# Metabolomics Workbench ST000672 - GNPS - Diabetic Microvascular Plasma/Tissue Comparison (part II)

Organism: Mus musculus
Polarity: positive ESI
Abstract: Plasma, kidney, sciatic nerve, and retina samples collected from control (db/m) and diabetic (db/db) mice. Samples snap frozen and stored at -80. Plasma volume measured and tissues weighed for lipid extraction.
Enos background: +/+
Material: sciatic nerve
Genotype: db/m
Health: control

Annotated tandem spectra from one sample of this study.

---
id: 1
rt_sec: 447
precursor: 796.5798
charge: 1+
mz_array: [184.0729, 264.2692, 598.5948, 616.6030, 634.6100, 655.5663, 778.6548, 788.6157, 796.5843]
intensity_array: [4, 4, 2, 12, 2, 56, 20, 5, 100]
label: ["C5H15NO4P+", "C18H34N+", "C41H76NO+", "C41H78NO2+", null, "C43H75O4+", null, null, "precursor"]
ID: Ion formula C45H83NO8P+; adduct and structure open. Likely class: Glycerophospholipids.

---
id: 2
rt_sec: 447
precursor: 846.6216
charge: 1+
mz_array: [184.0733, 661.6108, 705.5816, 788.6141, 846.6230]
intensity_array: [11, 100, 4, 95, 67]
label: ["C5H15NO4P+", "C43H81O4+", null, "C44H87NO8P+", "precursor"]
ID: Ion C46H89NO10P+, likely [M+H]+ of C46H88NO10P; structure open. Likely class: Glycerophospholipids.

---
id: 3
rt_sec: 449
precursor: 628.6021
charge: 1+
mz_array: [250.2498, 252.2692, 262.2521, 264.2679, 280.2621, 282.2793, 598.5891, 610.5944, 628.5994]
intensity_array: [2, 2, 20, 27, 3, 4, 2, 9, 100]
label: [null, "C17H34N+", "C18H32N+", "C18H34N+", "C18H34NO+", "C18H36NO+", "C41H76NO+", "C42H76NO+", "precursor"]
ID: Ion formula C42H78NO2+; adduct and structure open. Likely class: Sphingolipids.

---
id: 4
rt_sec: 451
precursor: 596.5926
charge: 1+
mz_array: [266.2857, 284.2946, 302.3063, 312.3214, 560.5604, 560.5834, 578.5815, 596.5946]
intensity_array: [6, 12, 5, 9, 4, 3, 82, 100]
label: ["C18H36N+", "C18H38NO+", "C18H40NO2+", null, null, null, null, "precursor"]
ID: Best formula C38H77NO3 as [M+H]+; not identified further.

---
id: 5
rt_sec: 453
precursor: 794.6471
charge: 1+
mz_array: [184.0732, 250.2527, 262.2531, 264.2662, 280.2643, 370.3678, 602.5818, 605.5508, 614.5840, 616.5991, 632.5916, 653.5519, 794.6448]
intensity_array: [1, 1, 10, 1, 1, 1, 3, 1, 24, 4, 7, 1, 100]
label: [null, "C17H32N+", "C18H32N+", null, null, "C23H48NO2+", "C44H74+•", null, null, "C41H78NO2+", "C45H76O+•", null, "precursor"]
ID: Ion C47H88NO8+, likely [M+H]+ of C47H87NO8; structure open. Likely class: Sphingolipids.

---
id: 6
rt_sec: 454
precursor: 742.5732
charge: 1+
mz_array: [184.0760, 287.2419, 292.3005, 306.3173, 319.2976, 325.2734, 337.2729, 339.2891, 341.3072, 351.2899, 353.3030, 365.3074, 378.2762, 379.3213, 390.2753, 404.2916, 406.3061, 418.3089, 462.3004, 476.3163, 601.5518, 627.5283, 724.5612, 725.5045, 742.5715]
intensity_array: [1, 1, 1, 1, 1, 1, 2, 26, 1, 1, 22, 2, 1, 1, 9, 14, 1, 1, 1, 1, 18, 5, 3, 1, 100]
label: [null, null, null, null, null, null, "C21H37O3+", "C21H39O3+", null, null, "C22H41O3+", null, "C19H41NO4P+", null, "C20H41NO4P+", "C21H43NO4P+", "C21H45NO4P+", null, "C23H45NO6P+", "C24H47NO6P+", "C40H73O3+", null, "C42H79NO6P+", null, "precursor"]
ID: Ion C42H81NO7P+, likely [M+H]+ of C42H80NO7P; structure open. Likely class: Glycerophospholipids.

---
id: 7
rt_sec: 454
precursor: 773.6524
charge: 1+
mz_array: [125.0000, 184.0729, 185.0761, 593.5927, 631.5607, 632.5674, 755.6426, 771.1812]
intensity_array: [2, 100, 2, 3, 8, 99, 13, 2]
label: [null, "C5H15NO4P+", null, null, null, null, "C44H88N2O5P+", null]
ID: SM 39:1;O2, C44H89N2O6P, [M+H]+; sphingomyelin by its class-specific fragments.

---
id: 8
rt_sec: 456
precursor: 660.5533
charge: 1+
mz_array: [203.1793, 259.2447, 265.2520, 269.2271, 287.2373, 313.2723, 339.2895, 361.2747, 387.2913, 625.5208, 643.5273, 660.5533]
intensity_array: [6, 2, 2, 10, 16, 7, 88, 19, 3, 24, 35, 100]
label: ["C15H23+", null, null, "C20H29+", "C20H31O+", "C19H37O3+", "C21H39O3+", "C23H37O3+", null, "C41H69O4+", "C41H71O5+", "precursor"]
ID: diacylglycerol; DG 18:1_20:4; C41H70O5; [M+NH4]+.
